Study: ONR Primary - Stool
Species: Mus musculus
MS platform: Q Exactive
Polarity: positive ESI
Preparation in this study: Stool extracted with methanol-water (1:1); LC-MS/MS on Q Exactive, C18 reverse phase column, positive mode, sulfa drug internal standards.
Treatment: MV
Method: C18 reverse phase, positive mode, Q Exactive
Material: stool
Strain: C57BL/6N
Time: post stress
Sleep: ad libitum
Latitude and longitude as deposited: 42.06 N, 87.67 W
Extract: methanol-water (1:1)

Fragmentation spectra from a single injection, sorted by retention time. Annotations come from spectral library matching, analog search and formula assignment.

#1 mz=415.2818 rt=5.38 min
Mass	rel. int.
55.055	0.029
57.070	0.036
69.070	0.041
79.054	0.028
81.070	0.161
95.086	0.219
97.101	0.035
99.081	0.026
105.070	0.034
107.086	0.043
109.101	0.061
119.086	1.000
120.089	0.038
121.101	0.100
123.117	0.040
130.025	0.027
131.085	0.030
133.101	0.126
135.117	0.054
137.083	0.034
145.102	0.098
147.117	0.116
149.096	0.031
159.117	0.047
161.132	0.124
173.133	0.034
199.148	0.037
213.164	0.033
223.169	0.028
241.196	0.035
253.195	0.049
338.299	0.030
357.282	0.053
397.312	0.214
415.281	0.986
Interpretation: Peaks explained: 119.086 C9H11+, 95.086 C7H11+. Ion C24H40NaO4+, likely [M+Na]+ of C24H40O4; structure open. Likely class: Steroids and steroid derivatives.

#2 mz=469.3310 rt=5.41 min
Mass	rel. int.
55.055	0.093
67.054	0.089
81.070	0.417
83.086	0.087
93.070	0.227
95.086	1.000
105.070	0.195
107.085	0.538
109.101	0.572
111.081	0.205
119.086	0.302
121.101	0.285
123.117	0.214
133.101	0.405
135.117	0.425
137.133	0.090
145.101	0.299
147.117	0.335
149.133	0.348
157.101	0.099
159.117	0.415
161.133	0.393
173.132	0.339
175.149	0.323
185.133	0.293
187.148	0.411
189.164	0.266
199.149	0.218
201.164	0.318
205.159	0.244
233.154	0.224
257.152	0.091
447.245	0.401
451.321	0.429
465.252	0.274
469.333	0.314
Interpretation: Ion C30H45O4+, likely [M+H]+ of C30H44O4; structure open. Likely class: Prenol lipids.

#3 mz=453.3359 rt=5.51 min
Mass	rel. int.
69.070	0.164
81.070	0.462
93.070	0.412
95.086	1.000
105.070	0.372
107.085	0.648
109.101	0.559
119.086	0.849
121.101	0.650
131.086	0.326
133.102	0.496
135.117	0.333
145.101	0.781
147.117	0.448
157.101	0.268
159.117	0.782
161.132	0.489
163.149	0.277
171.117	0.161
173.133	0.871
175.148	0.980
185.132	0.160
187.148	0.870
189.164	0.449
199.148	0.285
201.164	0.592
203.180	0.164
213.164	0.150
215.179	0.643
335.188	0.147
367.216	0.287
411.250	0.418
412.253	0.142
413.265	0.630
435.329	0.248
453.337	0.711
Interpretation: Fragment formulas: 187.148 C14H19+, 175.148 C13H19+, 173.133 C13H17+, 159.117 C12H15+, 119.086 C9H11+, 95.086 C7H11+. Ion formula C30H45O3+; adduct and structure open. Likely class: Prenol lipids.

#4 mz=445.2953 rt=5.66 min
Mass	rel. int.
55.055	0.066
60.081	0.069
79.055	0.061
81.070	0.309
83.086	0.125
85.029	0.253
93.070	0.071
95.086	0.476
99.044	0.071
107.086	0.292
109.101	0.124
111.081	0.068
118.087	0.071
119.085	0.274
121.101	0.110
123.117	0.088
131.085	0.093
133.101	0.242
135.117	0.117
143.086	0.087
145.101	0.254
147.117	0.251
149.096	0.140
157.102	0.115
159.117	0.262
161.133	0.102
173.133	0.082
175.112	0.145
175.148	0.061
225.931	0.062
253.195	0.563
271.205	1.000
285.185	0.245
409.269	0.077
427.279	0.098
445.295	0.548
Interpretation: Assigned ions: 271.205 C19H27O+, 253.195 C19H25+, 95.086 C7H11+, 81.070 C6H9+. Ion C27H41O5+, likely [M+H]+ of C27H40O5; structure open.
Ranked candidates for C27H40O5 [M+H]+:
CC12CCC3C(CC=C4CC(OC(=O)CCCCCCC(=O)O)CCC43C)C1CCC2=O: 0.08
CC1C2C(CC3C4CC=C5CC(O)CCC5(C)C4CCC32C)OC12CCC(C(=O)O)CO2 (in silico): 0.04
other: 0.88

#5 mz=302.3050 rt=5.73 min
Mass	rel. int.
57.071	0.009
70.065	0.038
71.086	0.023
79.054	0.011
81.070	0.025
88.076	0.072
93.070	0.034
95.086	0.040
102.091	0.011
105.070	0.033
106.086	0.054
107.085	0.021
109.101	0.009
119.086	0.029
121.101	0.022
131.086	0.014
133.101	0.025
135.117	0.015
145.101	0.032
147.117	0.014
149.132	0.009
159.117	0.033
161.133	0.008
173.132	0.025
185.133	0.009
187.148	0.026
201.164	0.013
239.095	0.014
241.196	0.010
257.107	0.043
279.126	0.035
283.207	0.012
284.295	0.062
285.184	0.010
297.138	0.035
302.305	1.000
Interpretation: Main product ions: 284.295 C18H38NO+, 95.086 C7H11+, 93.070 C7H9+, 81.070 C6H9+. Ion formula C18H40NO2+; adduct and structure open.

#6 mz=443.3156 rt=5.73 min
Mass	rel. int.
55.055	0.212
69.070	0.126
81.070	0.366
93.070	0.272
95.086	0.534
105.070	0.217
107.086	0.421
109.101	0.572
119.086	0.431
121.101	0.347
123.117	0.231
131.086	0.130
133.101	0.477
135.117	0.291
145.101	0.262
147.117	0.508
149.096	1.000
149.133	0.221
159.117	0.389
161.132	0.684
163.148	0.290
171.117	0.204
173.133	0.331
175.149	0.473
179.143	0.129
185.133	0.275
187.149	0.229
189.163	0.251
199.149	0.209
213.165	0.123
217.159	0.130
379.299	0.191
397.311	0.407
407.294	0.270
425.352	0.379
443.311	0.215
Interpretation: Assigned ions: 161.132 C12H17+, 149.096 C10H13O+. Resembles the [M+H]+ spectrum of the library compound (CC(C(O)C=CC(C)(C)O)C1CCC2(C)C3C(=O)C=C4C(CCC(O)C4(C)C)C3(C)CCC12C, m/z 473.3625); the precursor differs by -C2H6. Likely C28H42O4, observed as [M+H]+. The link is tentative.

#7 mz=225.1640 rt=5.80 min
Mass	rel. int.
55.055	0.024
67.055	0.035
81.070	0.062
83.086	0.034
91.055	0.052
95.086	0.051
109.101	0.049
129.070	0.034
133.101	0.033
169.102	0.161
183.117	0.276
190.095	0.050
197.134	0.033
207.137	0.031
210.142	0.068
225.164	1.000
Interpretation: Main product ions: 183.117 C14H15+, 169.102 C13H13+, 91.055 C7H7+, 81.070 C6H9+. Ion formula C17H21+; adduct and structure open.

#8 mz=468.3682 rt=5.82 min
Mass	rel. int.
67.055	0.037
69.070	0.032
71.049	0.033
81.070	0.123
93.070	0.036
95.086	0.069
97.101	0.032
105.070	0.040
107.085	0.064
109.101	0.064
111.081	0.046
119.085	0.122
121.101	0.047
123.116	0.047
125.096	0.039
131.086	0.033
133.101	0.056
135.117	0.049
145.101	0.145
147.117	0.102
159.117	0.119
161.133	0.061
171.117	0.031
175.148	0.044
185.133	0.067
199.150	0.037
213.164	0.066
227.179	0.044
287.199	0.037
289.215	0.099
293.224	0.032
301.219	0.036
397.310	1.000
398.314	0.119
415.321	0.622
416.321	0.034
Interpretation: Main product ions: 415.321 C27H43O3+, 397.310 C27H41O2+, 145.101 C11H13+. Level 3: C27H46O5 | [M+NH4]+ | trihydroxycholestanoic acid or isomer | OC1CC2C(C(O)CC3CC(O)CCC32C)C2CCC(C(C)CCCC(C)C(=O)O)C12C. (Lipids and lipid-like molecules > Steroids and steroid derivatives)

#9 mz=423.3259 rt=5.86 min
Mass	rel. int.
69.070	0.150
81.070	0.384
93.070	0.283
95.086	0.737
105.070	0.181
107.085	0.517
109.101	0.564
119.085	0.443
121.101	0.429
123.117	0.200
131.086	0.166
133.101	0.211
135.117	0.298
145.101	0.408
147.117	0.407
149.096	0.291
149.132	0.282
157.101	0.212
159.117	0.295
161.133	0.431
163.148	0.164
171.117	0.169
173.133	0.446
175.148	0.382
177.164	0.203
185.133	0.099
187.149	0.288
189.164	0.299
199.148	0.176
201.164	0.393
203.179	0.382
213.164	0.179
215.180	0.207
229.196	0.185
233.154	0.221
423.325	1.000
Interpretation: Fragment formulas: 109.101 C8H13+, 95.086 C7H11+. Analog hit: Ursolic acid | CC1CCC2(C(=O)O)CCC3(C)C(=CCC4C5(C)CCC(O)C(C)(C)C5CCC43C)C2C1C | [M+H-H2O]+ | delta -16.0313 | -CH4. Ion formula C29H43O2+. The scaffold is a hypothesis.

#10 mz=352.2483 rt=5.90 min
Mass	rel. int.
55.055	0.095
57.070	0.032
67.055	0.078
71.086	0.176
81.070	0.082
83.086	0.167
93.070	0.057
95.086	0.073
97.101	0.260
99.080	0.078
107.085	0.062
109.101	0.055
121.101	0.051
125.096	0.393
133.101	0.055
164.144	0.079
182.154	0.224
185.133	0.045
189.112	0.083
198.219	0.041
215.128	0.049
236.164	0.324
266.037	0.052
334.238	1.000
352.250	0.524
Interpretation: Fragments: 334.238 C20H32NO3+, 125.096 C8H13O+. Ion formula C20H34NO4+; adduct and structure open. Likely class: Fatty Acyls.

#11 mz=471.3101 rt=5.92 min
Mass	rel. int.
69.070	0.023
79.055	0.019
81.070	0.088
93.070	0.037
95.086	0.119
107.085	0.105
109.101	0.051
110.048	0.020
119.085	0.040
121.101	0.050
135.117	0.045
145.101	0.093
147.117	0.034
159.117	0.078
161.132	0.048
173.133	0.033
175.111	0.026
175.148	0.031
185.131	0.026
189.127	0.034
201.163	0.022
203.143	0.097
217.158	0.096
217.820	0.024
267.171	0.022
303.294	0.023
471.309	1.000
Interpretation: Fragments: 203.143 C14H19O+, 107.085 C8H11+, 95.086 C7H11+. Ion formula C29H43O5+; adduct and structure open.

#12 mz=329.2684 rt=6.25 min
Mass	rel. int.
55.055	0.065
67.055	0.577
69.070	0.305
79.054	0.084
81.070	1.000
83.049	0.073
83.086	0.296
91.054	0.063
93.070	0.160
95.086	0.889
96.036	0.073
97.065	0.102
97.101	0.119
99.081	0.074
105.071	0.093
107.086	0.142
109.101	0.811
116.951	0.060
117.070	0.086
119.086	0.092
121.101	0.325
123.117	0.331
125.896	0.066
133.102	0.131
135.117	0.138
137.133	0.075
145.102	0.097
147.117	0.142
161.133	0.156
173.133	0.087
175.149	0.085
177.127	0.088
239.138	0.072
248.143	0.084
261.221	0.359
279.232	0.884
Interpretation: Fragments: 279.232 C18H31O2+, 95.086 C7H11+, 81.070 C6H9+. Ion C19H37O4+, likely [M+H]+ of C19H36O4; structure open.

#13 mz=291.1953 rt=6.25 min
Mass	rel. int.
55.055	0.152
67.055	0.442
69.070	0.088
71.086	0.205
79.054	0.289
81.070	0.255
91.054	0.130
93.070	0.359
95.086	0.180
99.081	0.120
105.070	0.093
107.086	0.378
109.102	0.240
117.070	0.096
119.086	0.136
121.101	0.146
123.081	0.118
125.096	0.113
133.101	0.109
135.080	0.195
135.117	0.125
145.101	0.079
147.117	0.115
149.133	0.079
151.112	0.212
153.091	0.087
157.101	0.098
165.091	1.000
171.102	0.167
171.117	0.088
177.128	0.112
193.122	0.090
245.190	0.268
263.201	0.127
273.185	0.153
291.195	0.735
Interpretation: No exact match. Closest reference: FA 18:4;O ([M+H-H2O]+ 275.2006), shifted by +15.9949 (+O). Ion formula C18H27O3+. The link is tentative.

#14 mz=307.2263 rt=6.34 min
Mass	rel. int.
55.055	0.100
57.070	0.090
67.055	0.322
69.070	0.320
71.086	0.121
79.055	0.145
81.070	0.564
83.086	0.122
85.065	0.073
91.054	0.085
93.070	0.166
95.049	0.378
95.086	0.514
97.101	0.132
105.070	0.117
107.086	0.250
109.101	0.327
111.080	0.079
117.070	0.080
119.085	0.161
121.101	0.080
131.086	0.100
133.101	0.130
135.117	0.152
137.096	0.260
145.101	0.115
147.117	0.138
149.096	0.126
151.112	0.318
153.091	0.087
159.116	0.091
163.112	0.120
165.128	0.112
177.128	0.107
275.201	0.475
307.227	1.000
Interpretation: Peaks explained: 275.201 C18H27O2+, 95.086 C7H11+, 95.049 C6H7O+, 81.070 C6H9+. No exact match. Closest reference: FA 18:3 methyl ester ([M+H]+ 293.2475), shifted by +13.9793 (+O -H2). That gives C19H30O3 ([M+H]+). Suggests CH2 oxidized to a carbonyl. Treat the relationship as a lead only.

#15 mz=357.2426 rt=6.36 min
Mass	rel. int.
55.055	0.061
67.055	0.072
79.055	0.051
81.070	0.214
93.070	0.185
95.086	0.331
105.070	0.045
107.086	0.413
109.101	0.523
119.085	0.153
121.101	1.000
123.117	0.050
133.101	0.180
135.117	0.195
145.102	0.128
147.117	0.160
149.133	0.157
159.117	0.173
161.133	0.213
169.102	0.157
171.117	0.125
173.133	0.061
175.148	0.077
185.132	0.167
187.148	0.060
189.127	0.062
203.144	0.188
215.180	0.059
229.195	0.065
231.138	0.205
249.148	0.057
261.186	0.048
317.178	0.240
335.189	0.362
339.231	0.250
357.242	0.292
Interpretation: Peaks explained: 121.101 C9H13+, 109.101 C8H13+. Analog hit: terpestacin | CC1=CCC2(C)C(=O)C(O)=C(C(C)CO)C2CC=C(C)C(O)CCC(C)=CCC1 | [M+H-H2O]+ | delta -28.0313 | -C2H4. Ion formula C23H33O3+. The link is tentative.

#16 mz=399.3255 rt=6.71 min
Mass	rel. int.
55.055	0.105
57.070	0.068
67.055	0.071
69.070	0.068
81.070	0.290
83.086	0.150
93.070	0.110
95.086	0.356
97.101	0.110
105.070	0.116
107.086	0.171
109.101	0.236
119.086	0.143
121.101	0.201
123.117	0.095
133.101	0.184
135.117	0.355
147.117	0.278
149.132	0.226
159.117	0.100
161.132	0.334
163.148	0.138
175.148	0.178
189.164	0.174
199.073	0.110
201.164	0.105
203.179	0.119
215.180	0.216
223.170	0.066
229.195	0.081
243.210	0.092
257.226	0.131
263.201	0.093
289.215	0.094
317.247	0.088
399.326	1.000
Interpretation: Assigned ions: 135.117 C10H15+, 95.086 C7H11+. Level 3: related to the [M+H-2H2O]+ ion of ChenoDeoxyCholic acid, CC(CCC(=O)O)C1CCC2C3C(O)CC4CC(O)CCC4(C)C3CCC12C, with +C3H6 (+42.0470 Da). Ion formula C27H43O2+.

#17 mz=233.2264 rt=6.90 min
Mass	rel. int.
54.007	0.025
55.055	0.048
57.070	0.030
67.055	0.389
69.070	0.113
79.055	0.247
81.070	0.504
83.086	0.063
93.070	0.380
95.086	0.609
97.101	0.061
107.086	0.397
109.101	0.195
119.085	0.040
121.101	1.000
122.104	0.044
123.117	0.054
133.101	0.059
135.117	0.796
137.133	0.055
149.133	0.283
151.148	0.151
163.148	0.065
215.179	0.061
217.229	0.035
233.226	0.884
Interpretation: Fragments: 135.117 C10H15+, 121.101 C9H13+, 95.086 C7H11+. Ion formula C17H29+; adduct and structure open.

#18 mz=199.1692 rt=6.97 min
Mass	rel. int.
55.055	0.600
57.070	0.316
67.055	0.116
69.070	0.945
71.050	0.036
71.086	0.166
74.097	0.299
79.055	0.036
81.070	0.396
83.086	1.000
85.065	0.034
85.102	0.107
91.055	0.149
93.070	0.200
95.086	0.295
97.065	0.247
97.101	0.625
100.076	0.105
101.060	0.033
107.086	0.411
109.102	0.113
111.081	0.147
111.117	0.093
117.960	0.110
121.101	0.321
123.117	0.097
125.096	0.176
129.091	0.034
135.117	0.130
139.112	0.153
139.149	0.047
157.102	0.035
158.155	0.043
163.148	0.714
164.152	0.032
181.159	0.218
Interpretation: Peaks explained: 83.086 C6H11+, 69.070 C5H9+. Ion formula C12H23O2+; adduct and structure open.
Ranked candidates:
5-Dodecanolide, CCCCCCCC1CCCC(=O)O1 as [M+H]+: 0.30
3-hydroxylauric acid, CCCCCCCCCC(O)CC(=O)O as [M+H-H2O]+: 0.03
other: 0.67
